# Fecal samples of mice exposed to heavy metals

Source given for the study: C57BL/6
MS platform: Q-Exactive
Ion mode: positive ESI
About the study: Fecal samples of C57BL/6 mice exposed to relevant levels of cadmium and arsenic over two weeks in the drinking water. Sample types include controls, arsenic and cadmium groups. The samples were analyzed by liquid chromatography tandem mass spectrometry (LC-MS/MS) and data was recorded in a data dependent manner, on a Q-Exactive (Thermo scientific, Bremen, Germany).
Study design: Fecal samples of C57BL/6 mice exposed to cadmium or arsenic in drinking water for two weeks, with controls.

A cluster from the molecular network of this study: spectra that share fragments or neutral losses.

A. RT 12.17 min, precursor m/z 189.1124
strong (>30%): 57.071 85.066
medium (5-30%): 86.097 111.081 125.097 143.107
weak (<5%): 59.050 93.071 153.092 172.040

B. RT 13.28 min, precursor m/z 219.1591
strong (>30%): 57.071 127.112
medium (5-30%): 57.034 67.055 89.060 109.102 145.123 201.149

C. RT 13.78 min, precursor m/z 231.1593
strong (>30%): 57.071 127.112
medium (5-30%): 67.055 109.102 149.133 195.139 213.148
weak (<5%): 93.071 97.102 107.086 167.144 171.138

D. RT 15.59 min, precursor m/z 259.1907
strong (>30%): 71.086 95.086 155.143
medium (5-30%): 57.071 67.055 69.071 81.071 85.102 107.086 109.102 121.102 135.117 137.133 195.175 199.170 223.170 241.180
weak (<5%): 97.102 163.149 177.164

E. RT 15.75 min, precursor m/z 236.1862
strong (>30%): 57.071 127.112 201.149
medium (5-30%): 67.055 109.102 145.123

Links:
E vs B: delta m/z 17.027, +H3N
C vs B: delta m/z 12.000, +C
D vs C: delta m/z 28.031, +C2H4
C vs A: delta m/z 42.047, +C3H6

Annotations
B: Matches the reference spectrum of MG 8:0: C11H22O4, ion [M+H]+.
E: Composition C11H26NO4+; not identified further.
C: C12H23O4+; most likely C12H22O4 as [M+H]+. No structure assigned. Confidence 0.99.
D: C14H27O4+; most likely C14H26O4 as [M+H]+. No structure assigned. Confidence 0.95.
A: Formula only (level 4): ion C9H17O4+; adduct uncertain.
